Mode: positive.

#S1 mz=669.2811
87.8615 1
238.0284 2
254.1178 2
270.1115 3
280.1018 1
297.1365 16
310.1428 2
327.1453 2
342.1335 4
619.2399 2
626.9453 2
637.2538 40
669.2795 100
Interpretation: No confident match or formula. It comes off at 356 s.

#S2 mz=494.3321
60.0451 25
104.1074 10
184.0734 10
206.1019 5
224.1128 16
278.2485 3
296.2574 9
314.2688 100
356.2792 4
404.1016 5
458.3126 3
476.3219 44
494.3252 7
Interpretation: Ion C24H48NO9+, likely [M+H]+ of C24H47NO9; structure open. It comes off at 358 s.
Peak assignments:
476.3219: C24H46NO8+ (H2O lost)
314.2688: C18H36NO3+ (C6H12O6 lost)
224.1128: C8H18NO6+
206.1019: C8H16NO5+
104.1074: C5H14NO+
60.0451: C2H6NO+

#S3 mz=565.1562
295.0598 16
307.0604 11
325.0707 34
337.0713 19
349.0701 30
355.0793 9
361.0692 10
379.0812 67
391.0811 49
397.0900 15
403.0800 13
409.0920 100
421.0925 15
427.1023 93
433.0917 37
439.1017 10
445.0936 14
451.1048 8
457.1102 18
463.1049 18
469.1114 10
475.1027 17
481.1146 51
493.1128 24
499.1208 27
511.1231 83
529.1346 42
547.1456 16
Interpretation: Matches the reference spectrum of Isoschaftoside. Formula C26H28O14, ion [M+H]+, structure O=c1cc(-c2ccc(O)cc2)oc2c(C3OC(CO)C(O)C(O)C3O)c(O)c(C3OCC(O)C(O)C3O)c(O)c12. Alternative with the same formula: Schaftoside (O=c1cc(-c2ccc(O)cc2)oc2c(C3OCC(O)C(O)C3O)c(O)c(C3OC(CO)C(O)C(O)C3O)c(O)c12). Belongs to Phenylpropanoids and polyketides > Flavonoids. It comes off at 354 s.
Peak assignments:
529.1346: C26H25O12+ (2 H2O lost)
511.1231: C26H23O11+ (3 H2O lost)
493.1128: C26H21O10+ (H8O4 lost)
481.1146: C25H21O10+ (CH8O4 lost)
475.1027: C26H19O9+ (H10O5 lost)
445.0936: C25H17O8+ (CH12O6 lost)
439.1017: C23H19O9+ (C3H10O5 lost)
433.0917: C24H17O8+ (C2H12O6 lost)
427.1023: C22H19O9+ (C4H10O5 lost)
421.0925: C23H17O8+ (C3H12O6 lost)
337.0713: C19H13O6+
325.0707: C18H13O6+
307.0604: C18H11O5+
295.0598: C17H11O5+

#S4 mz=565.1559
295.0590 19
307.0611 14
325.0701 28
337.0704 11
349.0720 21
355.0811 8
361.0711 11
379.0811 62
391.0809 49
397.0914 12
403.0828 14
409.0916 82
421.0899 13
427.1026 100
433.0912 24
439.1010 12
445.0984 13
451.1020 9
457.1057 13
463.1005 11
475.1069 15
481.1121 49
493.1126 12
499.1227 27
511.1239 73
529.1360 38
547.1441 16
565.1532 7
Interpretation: Isoschaftoside, C26H28O14, [M+H]+, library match (level 2). SMILES O=c1cc(-c2ccc(O)cc2)oc2c(C3OC(CO)C(O)C(O)C3O)c(O)c(C3OCC(O)C(O)C3O)c(O)c12 Could also be Schaftoside (O=c1cc(-c2ccc(O)cc2)oc2c(C3OCC(O)C(O)C3O)c(O)c(C3OC(CO)C(O)C(O)C3O)c(O)c12). Class: Flavonoids. It comes off at 350 s.
Peak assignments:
565.1532: C26H29O14+ precursor
529.1360: C26H25O12+ (2 H2O lost)
511.1239: C26H23O11+ (3 H2O lost)
499.1227: C25H23O11+ (CH6O3 lost)
493.1126: C26H21O10+ (H8O4 lost)
481.1121: C25H21O10+ (CH8O4 lost)
451.1020: C24H19O9+ (C2H10O5 lost)
445.0984: C18H21O13+ (C8H8O lost)
433.0912: C24H17O8+ (C2H12O6 lost)
427.1026: C22H19O9+ (C4H10O5 lost)
403.0828: C23H15O7+ (C3H14O7 lost)
397.0914: C21H17O8+ (C5H12O6 lost)
355.0811: C19H15O7+
337.0704: C19H13O6+
325.0701: C18H13O6+
307.0611: C18H11O5+

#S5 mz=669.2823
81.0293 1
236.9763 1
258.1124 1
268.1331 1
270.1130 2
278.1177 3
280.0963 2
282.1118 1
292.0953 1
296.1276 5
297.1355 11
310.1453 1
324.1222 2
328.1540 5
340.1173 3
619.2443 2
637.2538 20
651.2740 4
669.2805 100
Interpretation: No annotation. It comes off at 351 s.

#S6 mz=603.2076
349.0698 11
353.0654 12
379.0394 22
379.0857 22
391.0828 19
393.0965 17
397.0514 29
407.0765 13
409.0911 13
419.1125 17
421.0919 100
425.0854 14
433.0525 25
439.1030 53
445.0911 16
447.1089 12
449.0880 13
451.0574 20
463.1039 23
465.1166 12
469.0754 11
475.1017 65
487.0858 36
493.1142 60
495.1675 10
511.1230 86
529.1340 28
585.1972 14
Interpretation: Unknown. It comes off at 355 s.

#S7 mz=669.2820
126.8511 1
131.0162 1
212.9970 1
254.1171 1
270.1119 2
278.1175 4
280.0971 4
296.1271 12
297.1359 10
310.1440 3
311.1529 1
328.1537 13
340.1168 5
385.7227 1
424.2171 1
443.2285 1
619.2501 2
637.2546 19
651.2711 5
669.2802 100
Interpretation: Ion C35H42FN2O10+; neutral C35H41FN2O10, RDBE 16; structure open. It comes off at 350 s.
Peak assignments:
669.2802: C35H42FN2O10+ precursor
651.2711: C35H40FN2O9+ (H2O lost)
637.2546: C34H38FN2O9+ (CH4O lost)
424.2171: C18H34NO10+
328.1537: C19H22NO4+
310.1440: C19H20NO3+
297.1359: C18H19NO3+•
280.0971: C17H14NO3+
278.1175: C18H16NO2+
270.1119: C16H16NO3+
254.1171: C16H16NO2+

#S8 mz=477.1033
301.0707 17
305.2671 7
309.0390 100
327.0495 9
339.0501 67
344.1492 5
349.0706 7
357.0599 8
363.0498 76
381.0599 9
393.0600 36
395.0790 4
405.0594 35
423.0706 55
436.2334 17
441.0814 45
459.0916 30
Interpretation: Ion C22H21O12+, likely [M+H]+ of C22H20O12; structure open. Likely class: Anthracenes. It comes off at 358 s.
Peak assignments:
459.0916: C22H19O11+ (H2O lost)
441.0814: C22H17O10+ (2 H2O lost)
423.0706: C22H15O9+ (3 H2O lost)
393.0600: C21H13O8+ (CH8O4 lost)
381.0599: C20H13O8+ (C2H8O4 lost)
363.0498: C20H11O7+ (C2H10O5 lost)
357.0599: C18H13O8+ (C4H8O4 lost)
349.0706: C20H13O6+ (C2H8O6 lost)
339.0501: C18H11O7+ (C4H10O5 lost)
327.0495: C17H11O7+ (C5H10O5 lost)
309.0390: C17H9O6+ (C5H12O6 lost)
301.0707: C16H13O6+ (C6H8O6 lost)
Ranked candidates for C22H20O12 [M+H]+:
Cc1c(C(=O)O)c(O)cc2c1C(=O)c1c(cc(O)c(C3OC(CO)C(O)C(O)C3O)c1O)C2=O (0.30)
not listed (0.70)

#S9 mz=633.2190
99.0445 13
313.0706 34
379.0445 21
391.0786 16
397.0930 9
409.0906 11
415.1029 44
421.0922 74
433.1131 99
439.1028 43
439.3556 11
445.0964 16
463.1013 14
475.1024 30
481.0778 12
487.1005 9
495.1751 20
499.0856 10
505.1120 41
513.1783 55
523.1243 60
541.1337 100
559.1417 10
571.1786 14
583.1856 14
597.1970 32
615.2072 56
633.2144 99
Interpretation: Unassigned. It comes off at 353 s.

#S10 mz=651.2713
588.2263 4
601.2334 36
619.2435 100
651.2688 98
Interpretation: Unassigned. It comes off at 358 s.

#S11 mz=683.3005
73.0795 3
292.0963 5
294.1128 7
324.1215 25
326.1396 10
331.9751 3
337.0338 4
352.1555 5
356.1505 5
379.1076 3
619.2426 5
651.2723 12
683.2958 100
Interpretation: Unknown. It comes off at 349 s.

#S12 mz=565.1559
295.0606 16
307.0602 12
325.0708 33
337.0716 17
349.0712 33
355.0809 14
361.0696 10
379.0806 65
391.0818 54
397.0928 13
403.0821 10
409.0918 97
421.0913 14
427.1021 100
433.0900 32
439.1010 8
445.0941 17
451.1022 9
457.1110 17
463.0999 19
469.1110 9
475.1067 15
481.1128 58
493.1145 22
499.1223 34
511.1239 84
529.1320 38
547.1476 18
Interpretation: [M+H]+, C26H28O14, O=c1cc(-c2ccc(O)cc2)oc2c(C3OC(CO)C(O)C(O)C3O)c(O)c(C3OCC(O)C(O)C3O)c(O)c12, Isoschaftoside [level 2] The spectrum does not separate it from Schaftoside (O=c1cc(-c2ccc(O)cc2)oc2c(C3OCC(O)C(O)C3O)c(O)c(C3OC(CO)C(O)C(O)C3O)c(O)c12). Belongs to Phenylpropanoids and polyketides > Flavonoids. It comes off at 353 s.
Peak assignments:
511.1239: C26H23O11+ (3 H2O lost)
493.1145: C26H21O10+ (H8O4 lost)
481.1128: C25H21O10+ (CH8O4 lost)
451.1022: C24H19O9+ (C2H10O5 lost)
427.1021: C22H19O9+ (C4H10O5 lost)
421.0913: C23H17O8+ (C3H12O6 lost)
403.0821: C23H15O7+ (C3H14O7 lost)
397.0928: C21H17O8+ (C5H12O6 lost)
355.0809: C19H15O7+
337.0716: C19H13O6+
325.0708: C18H13O6+
307.0602: C18H11O5+
295.0606: C17H11O5+

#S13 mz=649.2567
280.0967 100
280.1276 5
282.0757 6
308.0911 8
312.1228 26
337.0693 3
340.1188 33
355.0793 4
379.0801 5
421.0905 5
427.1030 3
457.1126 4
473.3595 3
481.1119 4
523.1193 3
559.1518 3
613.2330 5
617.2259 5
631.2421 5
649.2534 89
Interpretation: Not annotated. It comes off at 354 s.

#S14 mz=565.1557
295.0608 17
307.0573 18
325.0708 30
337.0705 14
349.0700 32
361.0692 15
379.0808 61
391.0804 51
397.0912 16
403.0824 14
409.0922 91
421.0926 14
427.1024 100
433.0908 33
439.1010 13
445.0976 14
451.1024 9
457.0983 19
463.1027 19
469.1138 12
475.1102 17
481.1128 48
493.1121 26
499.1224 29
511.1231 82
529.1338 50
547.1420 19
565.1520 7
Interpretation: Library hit: Isoschaftoside; C26H28O14; [M+H]+; O1C(CO)C(O)C(O)C(O)C1c1c(O)c(C2OCC(O)C(O)C2O)c(O)c2c(=O)cc(-c3ccc(O)cc3)oc12. The isomer Schaftoside (O=c1cc(-c2ccc(O)cc2)oc2c(C3OCC(O)C(O)C3O)c(O)c(C3OC(CO)C(O)C(O)C3O)c(O)c12) fits about as well. Compound class: Phenylpropanoids and polyketides > Flavonoids. It comes off at 351 s.
Peak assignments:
565.1520: C26H29O14+ precursor
529.1338: C26H25O12+ (2 H2O lost)
511.1231: C26H23O11+ (3 H2O lost)
493.1121: C26H21O10+ (H8O4 lost)
481.1128: C25H21O10+ (CH8O4 lost)
469.1138: C24H21O10+ (C2H8O4 lost)
463.1027: C25H19O9+ (CH10O5 lost)
451.1024: C24H19O9+ (C2H10O5 lost)
445.0976: C18H21O13+ (C8H8O lost)
427.1024: C22H19O9+ (C4H10O5 lost)
421.0926: C23H17O8+ (C3H12O6 lost)
403.0824: C23H15O7+ (C3H14O7 lost)
397.0912: C21H17O8+ (C5H12O6 lost)
337.0705: C19H13O6+
325.0708: C18H13O6+
295.0608: C17H11O5+

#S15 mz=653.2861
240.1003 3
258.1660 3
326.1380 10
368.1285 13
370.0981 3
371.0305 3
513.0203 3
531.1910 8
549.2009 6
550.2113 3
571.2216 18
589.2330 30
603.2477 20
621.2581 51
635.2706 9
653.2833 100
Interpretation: Unknown. It comes off at 357 s.

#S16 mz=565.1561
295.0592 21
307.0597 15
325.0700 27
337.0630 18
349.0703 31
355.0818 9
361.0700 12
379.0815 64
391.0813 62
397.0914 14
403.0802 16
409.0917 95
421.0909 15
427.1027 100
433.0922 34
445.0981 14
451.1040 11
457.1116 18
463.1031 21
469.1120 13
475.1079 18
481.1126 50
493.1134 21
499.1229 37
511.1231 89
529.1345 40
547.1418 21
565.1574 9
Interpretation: [M+H]+ of Isoschaftoside (C26H28O14); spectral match. OCC1OC(c2c(O)c(C3OCC(O)C(O)C3O)c(O)c3c(=O)cc(-c4ccc(O)cc4)oc23)C(O)C(O)C1O The isomer Schaftoside (O=c1cc(-c2ccc(O)cc2)oc2c(C3OCC(O)C(O)C3O)c(O)c(C3OC(CO)C(O)C(O)C3O)c(O)c12) fits about as well. Class: Phenylpropanoids and polyketides > Flavonoids. It comes off at 348 s.
Peak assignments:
565.1574: C26H29O14+ precursor
529.1345: C26H25O12+ (2 H2O lost)
511.1231: C26H23O11+ (3 H2O lost)
499.1229: C25H23O11+ (CH6O3 lost)
493.1134: C26H21O10+ (H8O4 lost)
481.1126: C25H21O10+ (CH8O4 lost)
475.1079: C19H23O14+ (C7H6 lost)
469.1120: C24H21O10+ (C2H8O4 lost)
451.1040: C24H19O9+ (C2H10O5 lost)
433.0922: C24H17O8+ (C2H12O6 lost)
427.1027: C22H19O9+ (C4H10O5 lost)
397.0914: C21H17O8+ (C5H12O6 lost)
355.0818: C19H15O7+
325.0700: C18H13O6+
307.0597: C18H11O5+

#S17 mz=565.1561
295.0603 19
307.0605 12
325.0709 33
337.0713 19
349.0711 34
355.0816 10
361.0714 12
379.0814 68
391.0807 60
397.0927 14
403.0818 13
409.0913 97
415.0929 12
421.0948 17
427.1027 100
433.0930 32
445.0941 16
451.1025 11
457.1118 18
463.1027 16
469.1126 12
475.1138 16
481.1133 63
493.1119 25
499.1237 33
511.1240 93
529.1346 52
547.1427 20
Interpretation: Isoschaftoside, C26H28O14, [M+H]+, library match (level 2). SMILES O=c1cc(-c2ccc(O)cc2)oc2c(C3OC(CO)C(O)C(O)C3O)c(O)c(C3OCC(O)C(O)C3O)c(O)c12 The isomer Schaftoside (O=c1cc(-c2ccc(O)cc2)oc2c(C3OCC(O)C(O)C3O)c(O)c(C3OC(CO)C(O)C(O)C3O)c(O)c12) fits about as well. Class: Phenylpropanoids and polyketides / Flavonoids. It comes off at 349 s.
Peak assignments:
529.1346: C26H25O12+ (2 H2O lost)
511.1240: C26H23O11+ (3 H2O lost)
499.1237: C25H23O11+ (CH6O3 lost)
493.1119: C26H21O10+ (H8O4 lost)
481.1133: C25H21O10+ (CH8O4 lost)
469.1126: C24H21O10+ (C2H8O4 lost)
463.1027: C25H19O9+ (CH10O5 lost)
451.1025: C24H19O9+ (C2H10O5 lost)
433.0930: C24H17O8+ (C2H12O6 lost)
427.1027: C22H19O9+ (C4H10O5 lost)
403.0818: C23H15O7+ (C3H14O7 lost)
397.0927: C21H17O8+ (C5H12O6 lost)
355.0816: C19H15O7+
337.0713: C19H13O6+
325.0709: C18H13O6+
307.0605: C18H11O5+
295.0603: C17H11O5+

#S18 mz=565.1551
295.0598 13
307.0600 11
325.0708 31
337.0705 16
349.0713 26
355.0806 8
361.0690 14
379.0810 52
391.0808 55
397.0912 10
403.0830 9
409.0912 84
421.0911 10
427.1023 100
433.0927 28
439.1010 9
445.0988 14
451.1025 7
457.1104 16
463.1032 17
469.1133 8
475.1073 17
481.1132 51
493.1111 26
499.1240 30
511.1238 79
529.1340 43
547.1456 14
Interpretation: Neutral formula C26H28O14 ([M+H]+); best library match Isoschaftoside, SMILES OC1COC(c2c(O)c(C3OC(CO)C(O)C(O)C3O)c3oc(-c4ccc(O)cc4)cc(=O)c3c2O)C(O)C1O. The spectrum does not separate it from Schaftoside (O=c1cc(-c2ccc(O)cc2)oc2c(C3OCC(O)C(O)C3O)c(O)c(C3OC(CO)C(O)C(O)C3O)c(O)c12). (Phenylpropanoids and polyketides / Flavonoids). It comes off at 358 s.
Peak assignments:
529.1340: C26H25O12+ (2 H2O lost)
511.1238: C26H23O11+ (3 H2O lost)
499.1240: C25H23O11+ (CH6O3 lost)
481.1132: C25H21O10+ (CH8O4 lost)
475.1073: C19H23O14+ (C7H6 lost)
469.1133: C24H21O10+ (C2H8O4 lost)
463.1032: C25H19O9+ (CH10O5 lost)
451.1025: C24H19O9+ (C2H10O5 lost)
445.0988: C18H21O13+ (C8H8O lost)
433.0927: C24H17O8+ (C2H12O6 lost)
427.1023: C22H19O9+ (C4H10O5 lost)
421.0911: C23H17O8+ (C3H12O6 lost)
397.0912: C21H17O8+ (C5H12O6 lost)
355.0806: C19H15O7+
337.0705: C19H13O6+
325.0708: C18H13O6+
307.0600: C18H11O5+
295.0598: C17H11O5+

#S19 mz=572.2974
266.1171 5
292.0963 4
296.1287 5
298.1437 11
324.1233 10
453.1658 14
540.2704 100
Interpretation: No confident match or formula. It comes off at 355 s.

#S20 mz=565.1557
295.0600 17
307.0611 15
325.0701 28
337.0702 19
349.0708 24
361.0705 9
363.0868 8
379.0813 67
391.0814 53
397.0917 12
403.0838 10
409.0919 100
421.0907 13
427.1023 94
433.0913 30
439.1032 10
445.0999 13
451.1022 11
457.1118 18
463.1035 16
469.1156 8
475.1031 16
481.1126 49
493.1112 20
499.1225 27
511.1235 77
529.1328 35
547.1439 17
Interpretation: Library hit: Isoschaftoside; C26H28O14; [M+H]+; O=c1cc(-c2ccc(O)cc2)oc2c(C3OC(CO)C(O)C(O)C3O)c(O)c(C3OCC(O)C(O)C3O)c(O)c12. Could also be Schaftoside (O=c1cc(-c2ccc(O)cc2)oc2c(C3OCC(O)C(O)C3O)c(O)c(C3OC(CO)C(O)C(O)C3O)c(O)c12). (Phenylpropanoids and polyketides > Flavonoids). It comes off at 355 s.
Peak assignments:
511.1235: C26H23O11+ (3 H2O lost)
499.1225: C25H23O11+ (CH6O3 lost)
481.1126: C25H21O10+ (CH8O4 lost)
475.1031: C26H19O9+ (H10O5 lost)
463.1035: C25H19O9+ (CH10O5 lost)
451.1022: C24H19O9+ (C2H10O5 lost)
439.1032: C23H19O9+ (C3H10O5 lost)
433.0913: C24H17O8+ (C2H12O6 lost)
427.1023: C22H19O9+ (C4H10O5 lost)
397.0917: C21H17O8+ (C5H12O6 lost)
337.0702: C19H13O6+
325.0701: C18H13O6+
307.0611: C18H11O5+
295.0600: C17H11O5+

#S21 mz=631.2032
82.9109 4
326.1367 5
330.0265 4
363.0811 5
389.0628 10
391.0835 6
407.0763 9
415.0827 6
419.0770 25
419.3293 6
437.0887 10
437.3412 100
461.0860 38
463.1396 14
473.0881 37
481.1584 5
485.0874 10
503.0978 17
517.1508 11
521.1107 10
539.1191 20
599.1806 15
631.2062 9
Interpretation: Not annotated. It comes off at 359 s.

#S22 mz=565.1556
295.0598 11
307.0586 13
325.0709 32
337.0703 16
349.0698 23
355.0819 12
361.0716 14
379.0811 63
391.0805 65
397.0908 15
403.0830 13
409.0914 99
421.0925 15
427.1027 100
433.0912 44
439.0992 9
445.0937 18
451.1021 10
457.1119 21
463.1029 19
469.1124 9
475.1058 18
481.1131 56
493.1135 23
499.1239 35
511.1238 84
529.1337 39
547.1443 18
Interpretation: [M+H]+ of Isoschaftoside (C26H28O14); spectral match. O=c1cc(-c2ccc(O)cc2)oc2c(C3OC(CO)C(O)C(O)C3O)c(O)c(C3OCC(O)C(O)C3O)c(O)c12 The spectrum does not separate it from Schaftoside (O=c1cc(-c2ccc(O)cc2)oc2c(C3OCC(O)C(O)C3O)c(O)c(C3OC(CO)C(O)C(O)C3O)c(O)c12). Class: Phenylpropanoids and polyketides > Flavonoids. It comes off at 357 s.
Peak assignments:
529.1337: C26H25O12+ (2 H2O lost)
511.1238: C26H23O11+ (3 H2O lost)
499.1239: C25H23O11+ (CH6O3 lost)
493.1135: C26H21O10+ (H8O4 lost)
481.1131: C25H21O10+ (CH8O4 lost)
469.1124: C24H21O10+ (C2H8O4 lost)
463.1029: C25H19O9+ (CH10O5 lost)
451.1021: C24H19O9+ (C2H10O5 lost)
433.0912: C24H17O8+ (C2H12O6 lost)
427.1027: C22H19O9+ (C4H10O5 lost)
421.0925: C23H17O8+ (C3H12O6 lost)
355.0819: C19H15O7+
337.0703: C19H13O6+
325.0709: C18H13O6+
295.0598: C17H11O5+

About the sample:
Organism: Erythrina herbacea
Instrument: Orbitrap Fusion
Study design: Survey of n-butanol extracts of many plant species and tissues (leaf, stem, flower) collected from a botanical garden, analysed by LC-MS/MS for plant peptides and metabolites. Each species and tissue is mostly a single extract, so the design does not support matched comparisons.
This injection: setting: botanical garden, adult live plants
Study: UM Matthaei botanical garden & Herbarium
